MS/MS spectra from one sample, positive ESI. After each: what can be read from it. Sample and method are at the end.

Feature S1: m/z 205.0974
117.0701 [2] "C9H9+ (C2H4N2O2 lost)"
118.0651 [35] "C8H8N+ (*c1c[nH]c2ccccc12)"
130.0652 [3] "C9H8N+ indolylmethyl (quinolinium)"
132.0807 [10] "C9H10N+ (*Cc1c[nH]c2ccccc12)"
142.0651 [4] "C10H8N+ (CH5NO2 lost)"
143.0728 [5]
144.0808 [19] "C10H10N+ (CH3NO2 lost)"
146.0600 [90] "C9H8NO+ (C2H5NO lost)"
159.0917 [9] "C10H11N2+ tryptophan immonium"
170.0600 [7] "C11H8NO+ (H2O + NH3 lost)"
188.0705 [100] "C11H10NO2+ (NH3 lost)"
Result: Level 2: Tryptophan | C11H12N2O2 | [M+H]+ | NC(Cc1c[nH]c2ccccc12)C(=O)O A positional isomer or stereoisomer could give the same spectrum. Observed at 3.1 min.

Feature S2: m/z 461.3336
69.0698 [5] "C5H9+"
72.0807 [19] "C4H10N+"
84.0808 [3]
86.0964 [100] "C5H12N+"
231.1703 [42] "C11H23N2O3+"
Result: The ion is C22H45N4O6+. (p = 0.98). Observed at 3.1 min.
Ranked candidates for C11H22N2O3 [2M+H]+: Valylleucine, CC(C)CC(NC(=O)C(N)C(C)C)C(=O)O: 0.25; ValylIsoleucine, CCC(C)C(NC(=O)C(N)C(C)C)C(=O)O: 0.14; Leucylvaline, CC(C)CC(N)C(=O)NC(C(=O)O)C(C)C: 0.08; H-Ile-Val-OH, CCC(C)C(N)C(=O)NC(C(=O)O)C(C)C: 0.04; something else: 0.49

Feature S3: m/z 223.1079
103.0541 [2] "C8H7+ (C3H8N2O3 lost)"
120.0807 [100] "C8H10N+ phenylalanine immonium"
166.0862 [40] "C9H12NO2+ (*NC(Cc1ccccc1)C(=O)O)"
177.1021 [16] "C10H13N2O+ (CH2O2 lost)"
223.1077 [4] "C11H15N2O3+ (precursor)"
Result: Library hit: Glycyl-L-phenylalanine; C11H14N2O3; [M+H]+; NCC(=O)NC(Cc1ccccc1)C(=O)O. A positional isomer or stereoisomer could give the same spectrum. Observed at 3.1 min.

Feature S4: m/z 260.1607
72.0811 [3]
84.0805 [5] "C5H10N+ (C6H12N2O4 lost)"
86.0964 [100] "C5H12N+ (C6H10N2O4 lost)"
101.0709 [94] "C4H9N2O+ (C7H13NO3 lost)"
102.1166 [4]
129.0657 [50] "C5H9N2O2+ (C6H13NO2 lost)"
132.1019 [77] "C6H14NO2+ (C5H8N2O2 lost)"
203.1390 [4] "C9H19N2O3+ (C2H3NO lost)"
Result: C11H22N3O4+; most likely C11H21N3O4 as [M+H]+. No structure assigned. Likely class: Carboxylic acids and derivatives. (p = 0.99). Observed at 3.1 min.

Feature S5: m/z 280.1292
70.0287 [5] "C3H4NO+"
70.0651 [7] "C4H8N+"
72.0805 [8] "C4H10N+"
84.0806 [9] "C5H10N+ (C8H8N2O4 lost)"
86.0963 [9] "C5H12N+ (C8H6N2O4 lost)"
87.0553 [28] "C3H7N2O+ (C10H11NO3 lost)"
91.0541 [29] "C7H7+ benzyl/tropylium"
103.0541 [8] "C8H7+ (C5H11N3O4 lost)"
107.0493 [5] "C7H7O+ (C6H11N3O3 lost)"
120.0807 [100] "C8H10N+ phenylalanine immonium"
130.0648 [9] "C9H8N+ (C4H10N2O4 lost)"
131.0490 [6] "C9H7O+ (C4H11N3O3 lost)"
149.0233 [28] "C8H5O3+ (C5H13N3O lost)"
150.0264 [21]
166.0865 [21] "C9H12NO2+ (*NC(Cc1ccccc1)C(=O)O)"
172.0756 [8] "C11H10NO+ (C2H8N2O3 lost)"
175.0865 [27] "C10H11N2O+ (C3H7NO3 lost)"
177.1022 [29] "C10H13N2O+ (C3H5NO3 lost)"
182.0598 [10] "C12H8NO+ (CH10N2O3 lost)"
200.0702 [43] "C12H10NO2+ (CH8N2O2 lost)"
217.0965 [6] "C12H13N2O2+ (CH5NO2 lost)"
219.0568 [5]
220.0594 [11]
221.0922 [22] "C11H13N2O3+ (*C(N)C(=O)NC(Cc1ccccc1)C(=O)O)"
245.0922 [7] "C13H13N2O3+ (H2O + NH3 lost)"
246.0759 [32]
263.1013 [25]
280.1262 [7] "C13H18N3O4+ (precursor)"
Result: C13H17N3O4, seen as [M+H]+. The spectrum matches asparaginyl-phenylalanine, NC(=O)CC(N)C(=O)NC(Cc1ccccc1)C(=O)O (MSI level 2). Observed at 3.1 min.

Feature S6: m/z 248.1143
53.0292 [1]
58.0060 [1]
69.1015 [1]
78.0418 [1]
84.0807 [1]
189.1011 [1]
202.0721 [5] "C9H8N5O+ (C2H6O lost)"
203.0805 [2]
214.0721 [4] "C10H8N5O+ (CH6O lost)"
215.0799 [16] "C10H9N5O+•"
216.0880 [2] "C10H10N5O+ (CH4O lost)"
217.0956 [9] "C10H11N5O+•"
218.1035 [3] "C10H12N5O+ (CH2O lost)"
230.1035 [24] "C11H12N5O+ (H2O lost)"
248.1139 [100] "C11H14N5O2+ (precursor)"
Result: C11H14N5O2+; most likely C11H13N5O2 as [M+H]+. No structure assigned. (p = 0.77). Observed at 3.1 min.
Ranked candidates for C11H13N5O2 [M+H]+: CC(CO)c1cn2c3nc[nH]c3c(=O)n(C)c2n1 (in silico): 0.17; something else: 0.83

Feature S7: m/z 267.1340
56.0497 [19] "C3H6N+"
57.0337 [3] "C3H5O+"
58.0653 [6] "C3H8N+"
70.0652 [2] "C4H8N+ (C9H11NO4 lost)"
74.0600 [100] "C3H8NO+ (C10H11NO3 lost)"
84.0442 [3] "C4H6NO+ (C9H13NO3 lost)"
101.0710 [3] "C4H9N2O+ (C9H10O3 lost)"
103.0539 [3]
120.0808 [47] "C8H10N+ phenylalanine immonium"
136.0758 [4] "C8H10NO+ (C5H9NO3 lost)"
166.0863 [37] "C9H12NO2+ (*NC(Cc1ccccc1)C(=O)O)"
221.1279 [8] "C12H17N2O2+ (CH2O2 lost)"
249.1232 [5] "C13H17N2O3+ (H2O lost)"
267.1334 [21] "C13H19N2O4+ (precursor)"
Result: H-Thr-Phe-OH, C13H18N2O4, [M+H]+, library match (level 2). SMILES CC(O)C(N)C(=O)NC(Cc1ccccc1)C(=O)O. Observed at 3.1 min.

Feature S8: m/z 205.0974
115.0543 [2] "C9H7+ (C2H6N2O2 lost)"
117.0702 [2] "C9H9+ (C2H4N2O2 lost)"
118.0651 [35] "C8H8N+ (*c1c[nH]c2ccccc12)"
130.0653 [2] "C9H8N+ indolylmethyl (quinolinium)"
132.0807 [9] "C9H10N+ (*Cc1c[nH]c2ccccc12)"
142.0648 [4] "C10H8N+ (CH5NO2 lost)"
143.0730 [5]
144.0808 [17] "C10H10N+ (CH3NO2 lost)"
146.0600 [82] "C9H8NO+ (C2H5NO lost)"
159.0917 [10] "C10H11N2+ tryptophan immonium"
170.0600 [6] "C11H8NO+ (H2O + NH3 lost)"
188.0705 [100] "C11H10NO2+ (NH3 lost)"
205.0976 [2] "C11H13N2O2+ (precursor)"
Result: Neutral formula C11H12N2O2 ([M+H]+); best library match Tryptophan, SMILES NC(Cc1c[nH]c2ccccc12)C(=O)O. Belongs to Organoheterocyclic compounds / Indoles and derivatives. Observed at 3.1 min.

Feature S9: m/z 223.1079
103.0543 [3] "C8H7+ (C3H8N2O3 lost)"
120.0808 [100] "C8H10N+ phenylalanine immonium"
131.0493 [2] "C9H7O+ (C2H8N2O2 lost)"
166.0862 [40] "C9H12NO2+ (*NC(Cc1ccccc1)C(=O)O)"
177.1022 [18] "C10H13N2O+ (CH2O2 lost)"
223.1075 [3] "C11H15N2O3+ (precursor)"
Result: Glycyl-L-phenylalanine, C11H14N2O3, [M+H]+, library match (level 2). SMILES NCC(=O)NC(Cc1ccccc1)C(=O)O. (Organic acids and derivatives > Carboxylic acids and derivatives). Observed at 3.1 min.

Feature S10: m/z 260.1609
68.8918 [3]
72.0807 [5] "C4H10N+ (C7H12N2O4 lost)"
83.0603 [8] "C4H7N2+ (C7H15NO4 lost)"
84.0442 [6] "C4H6NO+ (C7H16N2O3 lost)"
84.0806 [7] "C5H10N+ (C6H12N2O4 lost)"
86.0964 [100] "C5H12N+ (C6H10N2O4 lost)"
101.0710 [82] "C4H9N2O+ (C7H13NO3 lost)"
113.0597 [7] "C6H9O2+ (C5H13N3O2 lost)"
129.0659 [45] "C5H9N2O2+ (C6H13NO2 lost)"
132.1019 [79] "C6H14NO2+ (C5H8N2O2 lost)"
143.1183 [5] "C7H15N2O+ (C4H7NO3 lost)"
189.1235 [11] "C8H17N2O3+ (C3H5NO lost)"
190.8484 [4]
203.1404 [5]
215.1397 [4]
242.1490 [4] "C11H20N3O3+ (H2O lost)"
Result: C11H22N3O4+; most likely C11H21N3O4 as [M+H]+. No structure assigned. Likely class: Carboxylic acids and derivatives. (p = 0.98). Observed at 3.2 min.

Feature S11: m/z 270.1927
60.0557 [3]
70.0652 [4] "C4H8N+"
85.0396 [3] "C3H5N2O+ (C9H19N3O lost)"
86.0963 [8] "C5H12N+ (C7H12N4O2 lost)"
98.0600 [21] "C5H8NO+ (C7H16N4O lost)"
110.0600 [4] "C6H8NO+ (C6H16N4O lost)"
113.1073 [4] "C6H13N2+ (C6H11N3O2 lost)"
115.0251 [1]
135.9792 [1]
138.1277 [3] "C9H16N+ (C3H8N4O2 lost)"
140.0706 [3] "C7H10NO2+ (C5H14N4 lost)"
141.1022 [6] "C7H13N2O+ (C5H11N3O lost)"
154.8893 [1]
166.1226 [6] "C10H16NO+ (C2H8N4O lost)"
182.1659 [3] "C10H20N3+ (C2H4N2O2 lost)"
183.1491 [38] "C10H19N2O+ (C2H5N3O lost)"
210.1594 [4] "C11H20N3O+ (CH4N2O lost)"
211.1440 [63] "C11H19N2O2+ (CH5N3 lost)"
211.1644 [3]
225.1690 [2]
253.1656 [7] "C12H21N4O2+ (NH3 lost)"
270.1920 [100] "C12H24N5O2+ (precursor)"
Result: C12H24N5O2+; most likely C12H23N5O2 as [M+H]+. No structure assigned. Likely class: Carboxylic acids and derivatives. (p = 0.99). Observed at 3.2 min.
Ranked candidates for C12H23N5O2 [M+H]+: cyclo(L-Leu-Arg), CC(C)CC1NC(=O)C(CCCNC(=N)N)NC1=O: 0.44; CCC(C)C1NC(=O)C(CCCNC(=N)N)NC1=O (in silico): 0.07; something else: 0.49

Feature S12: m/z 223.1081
103.0540 [3] "C8H7+ (C3H8N2O3 lost)"
120.0807 [100] "C8H10N+ phenylalanine immonium"
131.0490 [2] "C9H7O+ (C2H8N2O2 lost)"
166.0862 [41] "C9H12NO2+ (*NC(Cc1ccccc1)C(=O)O)"
177.1022 [14] "C10H13N2O+ (CH2O2 lost)"
223.1076 [5] "C11H15N2O3+ (precursor)"
Result: Glycyl-L-phenylalanine, C11H14N2O3, [M+H]+, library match (level 2). SMILES NCC(=O)NC(Cc1ccccc1)C(=O)O. (Carboxylic acids and derivatives). Observed at 3.2 min.

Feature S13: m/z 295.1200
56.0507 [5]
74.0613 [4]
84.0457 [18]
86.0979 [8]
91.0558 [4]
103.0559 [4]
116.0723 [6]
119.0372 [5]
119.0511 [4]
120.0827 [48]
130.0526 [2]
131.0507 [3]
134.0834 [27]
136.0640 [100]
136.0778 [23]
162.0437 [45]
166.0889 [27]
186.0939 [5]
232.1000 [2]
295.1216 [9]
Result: Unassigned. Observed at 3.5 min.

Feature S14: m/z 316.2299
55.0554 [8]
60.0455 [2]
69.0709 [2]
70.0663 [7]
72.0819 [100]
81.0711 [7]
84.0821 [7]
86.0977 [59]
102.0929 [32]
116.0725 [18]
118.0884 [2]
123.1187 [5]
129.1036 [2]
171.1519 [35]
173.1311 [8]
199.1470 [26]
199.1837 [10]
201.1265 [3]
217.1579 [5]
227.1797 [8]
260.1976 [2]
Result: Not annotated. Observed at 3.6 min.

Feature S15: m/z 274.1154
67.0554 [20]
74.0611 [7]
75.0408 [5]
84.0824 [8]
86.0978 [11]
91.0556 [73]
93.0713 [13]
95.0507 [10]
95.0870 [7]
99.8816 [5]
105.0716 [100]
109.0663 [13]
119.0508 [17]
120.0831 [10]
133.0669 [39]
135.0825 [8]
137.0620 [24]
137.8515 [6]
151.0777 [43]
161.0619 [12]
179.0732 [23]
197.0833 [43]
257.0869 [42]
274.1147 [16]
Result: No confident match or formula. Observed at 3.7 min.

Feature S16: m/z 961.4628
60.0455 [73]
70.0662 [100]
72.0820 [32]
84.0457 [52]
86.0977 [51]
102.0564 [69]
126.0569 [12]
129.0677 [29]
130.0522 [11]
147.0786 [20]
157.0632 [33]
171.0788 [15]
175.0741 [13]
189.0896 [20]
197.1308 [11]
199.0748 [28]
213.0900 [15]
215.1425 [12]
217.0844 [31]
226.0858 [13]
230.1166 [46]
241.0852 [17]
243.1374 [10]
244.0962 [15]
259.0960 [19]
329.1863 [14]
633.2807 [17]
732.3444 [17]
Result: No confident match or formula. Observed at 3.7 min.

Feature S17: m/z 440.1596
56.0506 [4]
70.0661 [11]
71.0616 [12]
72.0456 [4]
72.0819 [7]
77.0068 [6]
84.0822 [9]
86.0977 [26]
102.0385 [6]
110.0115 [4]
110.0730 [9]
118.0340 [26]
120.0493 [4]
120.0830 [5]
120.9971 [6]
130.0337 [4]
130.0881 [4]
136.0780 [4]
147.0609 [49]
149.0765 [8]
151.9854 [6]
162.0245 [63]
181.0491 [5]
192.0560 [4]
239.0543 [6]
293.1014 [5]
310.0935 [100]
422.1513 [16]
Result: No annotation. Observed at 3.7 min.

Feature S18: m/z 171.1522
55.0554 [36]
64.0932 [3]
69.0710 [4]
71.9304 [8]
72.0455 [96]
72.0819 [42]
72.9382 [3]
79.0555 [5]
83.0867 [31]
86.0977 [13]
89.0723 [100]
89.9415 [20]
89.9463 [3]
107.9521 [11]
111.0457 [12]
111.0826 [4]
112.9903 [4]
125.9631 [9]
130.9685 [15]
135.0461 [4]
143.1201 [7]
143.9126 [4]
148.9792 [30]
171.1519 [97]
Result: Unassigned. Observed at 3.8 min.

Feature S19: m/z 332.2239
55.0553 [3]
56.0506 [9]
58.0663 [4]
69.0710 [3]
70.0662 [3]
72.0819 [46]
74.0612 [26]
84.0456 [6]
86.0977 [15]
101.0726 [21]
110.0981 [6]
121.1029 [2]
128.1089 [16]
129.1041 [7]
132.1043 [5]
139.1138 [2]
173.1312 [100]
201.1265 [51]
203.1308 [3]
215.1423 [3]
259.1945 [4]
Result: Unknown. Observed at 3.8 min.

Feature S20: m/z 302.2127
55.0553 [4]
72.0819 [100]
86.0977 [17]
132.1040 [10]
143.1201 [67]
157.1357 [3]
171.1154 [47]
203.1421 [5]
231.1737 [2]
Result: Not annotated. Observed at 3.8 min.

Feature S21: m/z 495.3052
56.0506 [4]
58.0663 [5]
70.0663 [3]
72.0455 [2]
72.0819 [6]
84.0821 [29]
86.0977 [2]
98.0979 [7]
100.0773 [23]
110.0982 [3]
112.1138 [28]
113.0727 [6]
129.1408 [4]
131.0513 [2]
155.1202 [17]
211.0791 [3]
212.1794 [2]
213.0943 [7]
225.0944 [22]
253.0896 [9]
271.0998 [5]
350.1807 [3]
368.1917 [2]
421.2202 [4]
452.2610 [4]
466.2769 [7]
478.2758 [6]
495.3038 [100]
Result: No annotation. Observed at 3.9 min.

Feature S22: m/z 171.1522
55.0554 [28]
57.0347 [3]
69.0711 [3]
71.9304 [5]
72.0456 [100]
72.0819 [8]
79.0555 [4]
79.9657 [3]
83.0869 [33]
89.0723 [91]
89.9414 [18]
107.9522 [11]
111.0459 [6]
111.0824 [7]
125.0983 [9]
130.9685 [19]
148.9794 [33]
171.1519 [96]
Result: No annotation. Observed at 4.0 min.

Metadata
Organism or sample type: Mus musculus
Mass spectrometer: Q Exactive
Project: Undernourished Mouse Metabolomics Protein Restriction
